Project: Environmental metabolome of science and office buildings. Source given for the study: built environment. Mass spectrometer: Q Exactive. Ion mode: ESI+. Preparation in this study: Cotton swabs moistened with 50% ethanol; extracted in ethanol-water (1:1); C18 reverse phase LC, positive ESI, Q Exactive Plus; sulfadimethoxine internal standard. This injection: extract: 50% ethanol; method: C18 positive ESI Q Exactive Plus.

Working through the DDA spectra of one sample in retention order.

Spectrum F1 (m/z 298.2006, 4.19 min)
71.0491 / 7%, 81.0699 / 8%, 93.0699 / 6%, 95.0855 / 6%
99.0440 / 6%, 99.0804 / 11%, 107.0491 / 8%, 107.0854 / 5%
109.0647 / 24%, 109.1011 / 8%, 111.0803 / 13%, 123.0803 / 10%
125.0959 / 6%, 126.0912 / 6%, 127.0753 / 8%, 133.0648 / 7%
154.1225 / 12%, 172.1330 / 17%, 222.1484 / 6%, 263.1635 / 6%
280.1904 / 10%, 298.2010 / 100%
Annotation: Composition C16H28NO4+; not identified further.
Fragment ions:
  71.0491: C4H7O+
  81.0699: C6H9+
  93.0699: C7H9+
  95.0855: C7H11+
  99.0440: C5H7O2+
  99.0804: C6H11O+
  107.0491: C7H7O+
  107.0854: C8H11+
  109.0647: C7H9O+
  109.1011: C8H13+
  111.0803: C7H11O+
  123.0803: C8H11O+
  126.0912: C7H12NO+
  127.0753: C7H11O2+
  133.0648: C9H9O+
  154.1225: C9H16NO+
  172.1330: C9H18NO2+
  222.1484: C13H20NO2+ (loss of C3H8O2)
  263.1635: C16H23O3+ (loss of H2O + NH3)
  280.1904: C16H26NO3+ (loss of H2O)
  298.2010: C16H28NO4+ (precursor)

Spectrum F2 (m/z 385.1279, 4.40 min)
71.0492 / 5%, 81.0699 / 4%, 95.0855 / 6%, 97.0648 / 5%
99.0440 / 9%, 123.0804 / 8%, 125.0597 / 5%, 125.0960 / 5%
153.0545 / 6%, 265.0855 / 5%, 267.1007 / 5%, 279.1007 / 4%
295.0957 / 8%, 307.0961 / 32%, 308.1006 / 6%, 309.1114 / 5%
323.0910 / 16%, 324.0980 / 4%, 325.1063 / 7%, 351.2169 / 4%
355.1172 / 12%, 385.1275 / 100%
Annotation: Composition C21H21O7+; not identified further.
Fragment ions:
  71.0492: C4H7O+
  81.0699: C6H9+
  95.0855: C7H11+
  97.0648: C6H9O+
  99.0440: C5H7O2+
  123.0804: C8H11O+
  125.0597: C7H9O2+
  153.0545: C8H9O3+
  265.0855: C17H13O3+
  267.1007: C17H15O3+
  279.1007: C18H15O3+
  295.0957: C18H15O4+ (loss of C3H6O3)
  307.0961: C19H15O4+ (loss of C2H6O3)
  309.1114: C19H17O4+ (loss of C2H4O3)
  323.0910: C19H15O5+ (loss of C2H6O2)
  324.0980: C19H16O5+•
  325.1063: C19H17O5+ (loss of C2H4O2)
  355.1172: C20H19O6+ (loss of CH2O)
  385.1275: C21H21O7+ (precursor)

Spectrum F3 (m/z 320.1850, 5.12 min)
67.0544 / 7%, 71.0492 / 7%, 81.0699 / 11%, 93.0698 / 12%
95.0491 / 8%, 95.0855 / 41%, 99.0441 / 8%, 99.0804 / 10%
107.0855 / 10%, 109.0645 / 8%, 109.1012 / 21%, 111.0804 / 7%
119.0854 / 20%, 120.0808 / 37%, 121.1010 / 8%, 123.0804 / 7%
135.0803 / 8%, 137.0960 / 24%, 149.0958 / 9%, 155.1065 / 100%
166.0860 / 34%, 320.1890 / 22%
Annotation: Composition C18H26NO4+; not identified further.
Fragment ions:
  67.0544: C5H7+
  71.0492: C4H7O+
  81.0699: C6H9+
  93.0698: C7H9+
  95.0491: C6H7O+
  95.0855: C7H11+
  99.0441: C5H7O2+
  99.0804: C6H11O+
  107.0855: C8H11+
  109.0645: C7H9O+
  109.1012: C8H13+
  111.0804: C7H11O+
  119.0854: C9H11+
  120.0808: C8H10N+
  123.0804: C8H11O+
  135.0803: C9H11O+
  137.0960: C9H13O+
  149.0958: C10H13O+
  155.1065: C9H15O2+
  166.0860: C9H12NO2+
  320.1890: C18H26NO4+ (precursor)

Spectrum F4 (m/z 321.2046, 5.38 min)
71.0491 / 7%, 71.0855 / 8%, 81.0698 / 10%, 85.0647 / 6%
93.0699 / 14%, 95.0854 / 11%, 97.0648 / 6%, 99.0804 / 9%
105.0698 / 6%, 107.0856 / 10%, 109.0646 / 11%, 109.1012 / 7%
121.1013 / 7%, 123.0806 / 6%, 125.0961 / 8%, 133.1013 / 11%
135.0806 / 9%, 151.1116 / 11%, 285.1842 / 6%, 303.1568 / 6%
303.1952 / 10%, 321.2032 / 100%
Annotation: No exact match. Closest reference: FA 18:3;O2 ([M+H-H2O]+ 293.2111), shifted by +27.9949 (+CO). Ion formula C19H29O4+. The scaffold is a hypothesis.
Fragment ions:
  71.0491: C4H7O+
  81.0698: C6H9+
  85.0647: C5H9O+
  93.0699: C7H9+
  95.0854: C7H11+
  97.0648: C6H9O+
  105.0698: C8H9+
  107.0856: C8H11+
  109.0646: C7H9O+
  109.1012: C8H13+
  123.0806: C8H11O+
  133.1013: C10H13+
  135.0806: C9H11O+
  151.1116: C10H15O+
  303.1952: C19H27O3+ (loss of H2O)
  321.2032: C19H29O4+ (precursor)

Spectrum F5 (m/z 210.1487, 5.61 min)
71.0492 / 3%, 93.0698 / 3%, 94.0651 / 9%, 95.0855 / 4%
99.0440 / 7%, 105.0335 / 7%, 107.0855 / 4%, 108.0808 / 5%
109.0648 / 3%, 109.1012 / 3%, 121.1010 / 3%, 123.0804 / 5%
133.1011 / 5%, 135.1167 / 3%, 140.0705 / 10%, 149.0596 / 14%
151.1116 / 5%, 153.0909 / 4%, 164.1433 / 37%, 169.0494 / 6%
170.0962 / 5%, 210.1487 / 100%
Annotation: C12H20NO2+; most likely C12H19NO2 as [M+H]+. No structure assigned.
Fragment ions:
  71.0492: C4H7O+
  93.0698: C7H9+
  94.0651: C6H8N+
  95.0855: C7H11+
  99.0440: C5H7O2+
  105.0335: C7H5O+
  107.0855: C8H11+
  108.0808: C7H10N+
  109.0648: C7H9O+
  109.1012: C8H13+
  123.0804: C8H11O+ (loss of C4H9NO)
  133.1011: C10H13+ (loss of C2H7NO2)
  135.1167: C10H15+ (loss of C2H5NO2)
  140.0705: C7H10NO2+ (loss of C5H10)
  151.1116: C10H15O+ (loss of C2H5NO)
  153.0909: C9H13O2+ (loss of C3H7N)
  164.1433: C11H18N+ (loss of CH2O2)
  210.1487: C12H20NO2+ (precursor)

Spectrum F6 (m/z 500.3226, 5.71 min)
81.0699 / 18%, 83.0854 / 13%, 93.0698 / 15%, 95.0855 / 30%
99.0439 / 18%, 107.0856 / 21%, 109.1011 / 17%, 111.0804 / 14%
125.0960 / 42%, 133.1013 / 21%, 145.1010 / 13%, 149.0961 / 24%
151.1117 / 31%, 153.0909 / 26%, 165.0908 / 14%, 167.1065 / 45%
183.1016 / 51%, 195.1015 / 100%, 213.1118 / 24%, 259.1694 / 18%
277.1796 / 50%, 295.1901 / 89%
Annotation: C26H46NO8+; most likely C26H42O8 as [M+NH4]+. No structure assigned.
Fragment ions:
  81.0699: C6H9+
  83.0854: C6H11+
  93.0698: C7H9+
  95.0855: C7H11+
  99.0439: C5H7O2+
  107.0856: C8H11+
  109.1011: C8H13+
  111.0804: C7H11O+
  133.1013: C10H13+
  145.1010: C11H13+
  149.0961: C10H13O+
  151.1117: C10H15O+
  153.0909: C9H13O2+
  165.0908: C10H13O2+
  167.1065: C10H15O2+
  183.1016: C10H15O3+
  195.1015: C11H15O3+
  213.1118: C11H17O4+
  259.1694: C17H23O2+
  277.1796: C17H25O3+
  295.1901: C17H27O4+

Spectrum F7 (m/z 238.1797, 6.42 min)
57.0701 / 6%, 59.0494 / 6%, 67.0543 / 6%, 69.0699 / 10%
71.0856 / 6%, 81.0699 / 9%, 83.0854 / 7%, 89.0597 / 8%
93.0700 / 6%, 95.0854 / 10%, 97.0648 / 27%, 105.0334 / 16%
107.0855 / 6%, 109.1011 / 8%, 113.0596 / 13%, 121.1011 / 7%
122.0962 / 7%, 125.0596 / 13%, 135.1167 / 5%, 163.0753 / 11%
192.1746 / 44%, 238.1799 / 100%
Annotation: Composition C14H24NO2+; not identified further.
Fragment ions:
  57.0701: C4H9+
  59.0494: C3H7O+
  67.0543: C5H7+
  69.0699: C5H9+
  71.0856: C5H11+
  81.0699: C6H9+
  83.0854: C6H11+
  93.0700: C7H9+
  95.0854: C7H11+
  97.0648: C6H9O+
  105.0334: C7H5O+
  107.0855: C8H11+
  109.1011: C8H13+
  113.0596: C6H9O2+
  122.0962: C8H12N+
  125.0596: C7H9O2+
  135.1167: C10H15+
  192.1746: C13H22N+ (loss of CH2O2)
  238.1799: C14H24NO2+ (precursor)

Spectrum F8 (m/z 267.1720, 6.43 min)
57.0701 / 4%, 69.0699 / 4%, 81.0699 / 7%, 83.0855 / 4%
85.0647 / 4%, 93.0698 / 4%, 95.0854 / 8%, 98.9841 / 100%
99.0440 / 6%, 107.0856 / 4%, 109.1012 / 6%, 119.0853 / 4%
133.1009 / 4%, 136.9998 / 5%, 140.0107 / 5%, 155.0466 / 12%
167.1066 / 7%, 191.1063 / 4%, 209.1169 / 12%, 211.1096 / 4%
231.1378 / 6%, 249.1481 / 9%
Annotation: C12H28O4P+; most likely C12H27O4P as [M+H]+. No structure assigned.
Fragment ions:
  57.0701: C4H9+
  69.0699: C5H9+
  81.0699: C6H9+
  83.0855: C6H11+
  95.0854: C7H11+
  98.9841: H4O4P+
  107.0856: C8H11+
  109.1012: C8H13+
  133.1009: C10H13+
  155.0466: C4H12O4P+
  211.1096: C8H20O4P+ (loss of C4H8)

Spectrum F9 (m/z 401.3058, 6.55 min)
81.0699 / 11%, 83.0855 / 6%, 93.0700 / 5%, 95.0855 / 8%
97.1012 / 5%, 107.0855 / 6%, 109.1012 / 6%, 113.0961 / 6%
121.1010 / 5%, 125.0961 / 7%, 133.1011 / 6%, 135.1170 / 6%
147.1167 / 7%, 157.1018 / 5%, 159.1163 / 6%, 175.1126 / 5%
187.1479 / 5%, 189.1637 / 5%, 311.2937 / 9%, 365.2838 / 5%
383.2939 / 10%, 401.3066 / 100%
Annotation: Tentative composition C26H41O3+.
Fragment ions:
  81.0699: C6H9+
  83.0855: C6H11+
  93.0700: C7H9+
  95.0855: C7H11+
  97.1012: C7H13+
  107.0855: C8H11+
  109.1012: C8H13+
  113.0961: C7H13O+
  133.1011: C10H13+
  135.1170: C10H15+
  147.1167: C11H15+
  157.1018: C12H13+
  159.1163: C12H15+
  175.1126: C12H15O+
  187.1479: C14H19+
  189.1637: C14H21+
  365.2838: C26H37O+ (loss of 2 H2O)
  383.2939: C26H39O2+ (loss of H2O)
  401.3066: C26H41O3+ (precursor)
Chance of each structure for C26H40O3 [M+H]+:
  Inecalcitol, CC(CC#CC(C)(C)O)C1CCC2C(=CC=C3CC(O)CC(O)C3)CCCC21C 0.21
  CCC(=O)CCC(C)C1CCC2C3C(=O)C=C4CC(O)CCC4(C)C3CCC12C (in silico) 0.05
  CC(=O)C(C)CC(C)C1CCC2C3C(=O)CC4CC(=O)CCC4(C)C3CCC12C 0.05
  CC=C1C(=O)C2C(CCC3(C)C(C(C)CCC=O)CCC23)C2(C)CCC(O)CC12 0.04
  none of these 0.65

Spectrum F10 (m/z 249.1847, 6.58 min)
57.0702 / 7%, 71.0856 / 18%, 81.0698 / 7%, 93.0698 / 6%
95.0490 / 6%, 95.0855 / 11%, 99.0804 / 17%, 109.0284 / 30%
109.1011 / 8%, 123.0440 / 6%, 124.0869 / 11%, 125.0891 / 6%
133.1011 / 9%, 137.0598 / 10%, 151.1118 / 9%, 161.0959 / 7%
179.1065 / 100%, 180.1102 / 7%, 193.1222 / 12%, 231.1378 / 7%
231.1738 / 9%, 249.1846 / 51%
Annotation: Composition C16H25O2+; not identified further.
Fragment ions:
  57.0702: C4H9+
  71.0856: C5H11+
  81.0698: C6H9+
  93.0698: C7H9+
  95.0490: C6H7O+
  95.0855: C7H11+
  99.0804: C6H11O+
  109.0284: C6H5O2+
  109.1011: C8H13+
  123.0440: C7H7O2+
  133.1011: C10H13+
  137.0598: C8H9O2+
  151.1118: C10H15O+ (loss of C6H10O)
  161.0959: C11H13O+ (loss of C5H12O)
  179.1065: C11H15O2+ (loss of C5H10)
  193.1222: C12H17O2+ (loss of C4H8)
  231.1738: C16H23O+ (loss of H2O)
  249.1846: C16H25O2+ (precursor)

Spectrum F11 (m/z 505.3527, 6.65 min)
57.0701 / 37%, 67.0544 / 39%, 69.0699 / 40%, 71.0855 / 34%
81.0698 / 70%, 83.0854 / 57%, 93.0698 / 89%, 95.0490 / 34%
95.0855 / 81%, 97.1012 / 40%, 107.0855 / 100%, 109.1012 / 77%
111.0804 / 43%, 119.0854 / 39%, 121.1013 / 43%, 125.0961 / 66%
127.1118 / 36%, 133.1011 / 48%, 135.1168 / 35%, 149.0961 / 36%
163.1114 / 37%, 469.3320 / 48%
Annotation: Tentative composition C30H49O6+. This ion alone may not settle the call.
Fragment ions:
  57.0701: C4H9+
  67.0544: C5H7+
  69.0699: C5H9+
  71.0855: C5H11+
  81.0698: C6H9+
  83.0854: C6H11+
  93.0698: C7H9+
  95.0490: C6H7O+
  95.0855: C7H11+
  97.1012: C7H13+
  107.0855: C8H11+
  109.1012: C8H13+
  111.0804: C7H11O+
  119.0854: C9H11+
  127.1118: C8H15O+
  133.1011: C10H13+
  135.1168: C10H15+
  149.0961: C10H13O+
  163.1114: C11H15O+
  469.3320: C30H45O4+ (loss of 2 H2O)

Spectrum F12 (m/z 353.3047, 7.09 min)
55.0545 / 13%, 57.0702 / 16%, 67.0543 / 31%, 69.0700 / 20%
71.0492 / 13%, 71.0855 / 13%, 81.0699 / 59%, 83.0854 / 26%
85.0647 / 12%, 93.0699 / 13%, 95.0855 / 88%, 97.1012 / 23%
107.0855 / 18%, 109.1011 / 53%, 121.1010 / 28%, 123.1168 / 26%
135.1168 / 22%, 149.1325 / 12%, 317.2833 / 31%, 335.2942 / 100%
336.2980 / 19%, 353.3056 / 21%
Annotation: Composition C22H41O3+; not identified further.
Fragment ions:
  55.0545: C4H7+
  57.0702: C4H9+
  67.0543: C5H7+
  69.0700: C5H9+
  71.0492: C4H7O+
  71.0855: C5H11+
  81.0699: C6H9+
  83.0854: C6H11+
  85.0647: C5H9O+
  93.0699: C7H9+
  95.0855: C7H11+
  97.1012: C7H13+
  107.0855: C8H11+
  109.1011: C8H13+
  123.1168: C9H15+
  135.1168: C10H15+
  149.1325: C11H17+
  317.2833: C22H37O+ (loss of 2 H2O)
  335.2942: C22H39O2+ (loss of H2O)
  353.3056: C22H41O3+ (precursor)

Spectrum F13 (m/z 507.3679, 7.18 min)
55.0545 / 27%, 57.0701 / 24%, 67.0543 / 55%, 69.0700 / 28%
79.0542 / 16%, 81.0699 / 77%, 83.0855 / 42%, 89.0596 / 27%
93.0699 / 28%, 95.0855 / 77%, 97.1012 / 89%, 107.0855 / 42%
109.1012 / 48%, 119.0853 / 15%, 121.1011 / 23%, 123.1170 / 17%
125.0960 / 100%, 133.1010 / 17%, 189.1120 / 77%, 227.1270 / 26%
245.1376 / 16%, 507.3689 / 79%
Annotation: Composition C30H51O6+; not identified further.
Fragment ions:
  55.0545: C4H7+
  57.0701: C4H9+
  67.0543: C5H7+
  69.0700: C5H9+
  79.0542: C6H7+
  81.0699: C6H9+
  83.0855: C6H11+
  93.0699: C7H9+
  95.0855: C7H11+
  97.1012: C7H13+
  107.0855: C8H11+
  109.1012: C8H13+
  119.0853: C9H11+
  123.1170: C9H15+
  133.1010: C10H13+
  189.1120: C9H17O4+
  227.1270: C12H19O4+
  245.1376: C12H21O5+
  507.3689: C30H51O6+ (precursor)

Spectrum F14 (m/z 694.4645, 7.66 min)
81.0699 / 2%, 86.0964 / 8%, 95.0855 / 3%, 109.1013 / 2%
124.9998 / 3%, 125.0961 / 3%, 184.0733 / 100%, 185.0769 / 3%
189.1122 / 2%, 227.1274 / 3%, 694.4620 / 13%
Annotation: Composition C35H69NO10P+; not identified further.
Fragment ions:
  86.0964: C5H12N+
  184.0733: C5H15NO4P+
  694.4620: C35H69NO10P+ (precursor)

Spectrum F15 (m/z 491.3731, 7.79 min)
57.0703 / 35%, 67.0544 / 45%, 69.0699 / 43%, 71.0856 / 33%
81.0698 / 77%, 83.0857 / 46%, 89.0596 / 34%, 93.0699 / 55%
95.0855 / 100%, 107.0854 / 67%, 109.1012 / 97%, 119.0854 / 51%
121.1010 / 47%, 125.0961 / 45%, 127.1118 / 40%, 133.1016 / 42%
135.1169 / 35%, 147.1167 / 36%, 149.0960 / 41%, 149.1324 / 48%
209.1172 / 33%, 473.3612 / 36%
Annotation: Composition C30H51O5+; not identified further.
Fragment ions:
  57.0703: C4H9+
  67.0544: C5H7+
  69.0699: C5H9+
  71.0856: C5H11+
  81.0698: C6H9+
  83.0857: C6H11+
  93.0699: C7H9+
  95.0855: C7H11+
  107.0854: C8H11+
  109.1012: C8H13+
  119.0854: C9H11+
  127.1118: C8H15O+
  133.1016: C10H13+
  135.1169: C10H15+
  147.1167: C11H15+
  149.0960: C10H13O+
  149.1324: C11H17+
  209.1172: C12H17O3+
  473.3612: C30H49O4+ (loss of H2O)

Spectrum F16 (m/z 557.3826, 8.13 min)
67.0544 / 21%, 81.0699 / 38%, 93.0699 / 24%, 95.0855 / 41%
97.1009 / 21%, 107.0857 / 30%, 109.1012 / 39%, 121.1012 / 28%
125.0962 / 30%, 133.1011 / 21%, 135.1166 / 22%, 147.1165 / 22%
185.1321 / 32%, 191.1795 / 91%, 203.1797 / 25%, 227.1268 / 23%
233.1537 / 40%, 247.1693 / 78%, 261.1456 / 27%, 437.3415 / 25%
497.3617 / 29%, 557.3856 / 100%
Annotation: C34H53O6+; most likely C34H52O6 as [M+H]+. No structure assigned.
Fragment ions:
  67.0544: C5H7+
  81.0699: C6H9+
  93.0699: C7H9+
  95.0855: C7H11+
  97.1009: C7H13+
  107.0857: C8H11+
  109.1012: C8H13+
  133.1011: C10H13+
  135.1166: C10H15+
  147.1165: C11H15+
  185.1321: C14H17+
  191.1795: C14H23+
  203.1797: C15H23+
  227.1268: C12H19O4+
  233.1537: C15H21O2+
  247.1693: C16H23O2+
  437.3415: C30H45O2+
  497.3617: C32H49O4+ (loss of C2H4O2)
  557.3856: C34H53O6+ (precursor)

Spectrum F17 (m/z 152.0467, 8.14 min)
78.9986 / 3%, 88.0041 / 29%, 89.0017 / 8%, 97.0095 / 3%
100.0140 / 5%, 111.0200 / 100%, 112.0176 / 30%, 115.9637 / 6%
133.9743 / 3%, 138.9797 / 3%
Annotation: No annotation.

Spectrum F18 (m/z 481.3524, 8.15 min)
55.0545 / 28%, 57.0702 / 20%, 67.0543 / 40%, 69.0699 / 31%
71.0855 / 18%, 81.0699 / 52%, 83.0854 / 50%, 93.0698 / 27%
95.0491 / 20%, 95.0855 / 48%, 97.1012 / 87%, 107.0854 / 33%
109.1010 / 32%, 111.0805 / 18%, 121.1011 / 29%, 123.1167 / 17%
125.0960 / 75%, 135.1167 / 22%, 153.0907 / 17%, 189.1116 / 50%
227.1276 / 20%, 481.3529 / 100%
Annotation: Tentative composition C28H49O6+.
Fragment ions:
  55.0545: C4H7+
  57.0702: C4H9+
  67.0543: C5H7+
  69.0699: C5H9+
  71.0855: C5H11+
  81.0699: C6H9+
  83.0854: C6H11+
  93.0698: C7H9+
  95.0491: C6H7O+
  95.0855: C7H11+
  97.1012: C7H13+
  107.0854: C8H11+
  109.1010: C8H13+
  111.0805: C7H11O+
  123.1167: C9H15+
  135.1167: C10H15+
  153.0907: C9H13O2+
  189.1116: C9H17O4+
  227.1276: C12H19O4+
  481.3529: C28H49O6+ (precursor)

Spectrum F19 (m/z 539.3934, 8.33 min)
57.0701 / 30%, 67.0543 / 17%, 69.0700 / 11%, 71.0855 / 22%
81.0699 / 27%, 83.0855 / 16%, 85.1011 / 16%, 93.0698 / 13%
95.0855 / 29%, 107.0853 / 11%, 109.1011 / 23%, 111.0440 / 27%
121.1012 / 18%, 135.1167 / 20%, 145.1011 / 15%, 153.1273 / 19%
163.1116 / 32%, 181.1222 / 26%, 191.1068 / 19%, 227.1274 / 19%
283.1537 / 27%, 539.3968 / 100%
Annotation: Composition C31H55O7+; not identified further.
Fragment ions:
  57.0701: C4H9+
  67.0543: C5H7+
  69.0700: C5H9+
  71.0855: C5H11+
  81.0699: C6H9+
  83.0855: C6H11+
  85.1011: C6H13+
  93.0698: C7H9+
  95.0855: C7H11+
  107.0853: C8H11+
  109.1011: C8H13+
  111.0440: C6H7O2+
  135.1167: C10H15+
  145.1011: C11H13+
  153.1273: C10H17O+
  163.1116: C11H15O+
  181.1222: C11H17O2+
  191.1068: C12H15O2+
  227.1274: C12H19O4+
  283.1537: C15H23O5+
  539.3968: C31H55O7+ (precursor)

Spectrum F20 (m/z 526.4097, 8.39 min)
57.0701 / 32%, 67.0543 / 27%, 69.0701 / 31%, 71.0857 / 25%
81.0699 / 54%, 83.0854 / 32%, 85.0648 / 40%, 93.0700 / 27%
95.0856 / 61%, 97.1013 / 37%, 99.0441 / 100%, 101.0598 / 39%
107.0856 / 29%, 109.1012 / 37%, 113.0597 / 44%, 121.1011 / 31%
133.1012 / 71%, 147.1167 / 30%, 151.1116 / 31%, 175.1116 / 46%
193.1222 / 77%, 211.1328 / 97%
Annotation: Composition C30H56NO6+; not identified further.
Fragment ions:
  57.0701: C4H9+
  67.0543: C5H7+
  69.0701: C5H9+
  71.0857: C5H11+
  81.0699: C6H9+
  83.0854: C6H11+
  85.0648: C5H9O+
  93.0700: C7H9+
  95.0856: C7H11+
  97.1013: C7H13+
  99.0441: C5H7O2+
  101.0598: C5H9O2+
  107.0856: C8H11+
  109.1012: C8H13+
  113.0597: C6H9O2+
  133.1012: C10H13+
  147.1167: C11H15+
  151.1116: C10H15O+
  175.1116: C12H15O+
  193.1222: C12H17O2+
  211.1328: C12H19O3+
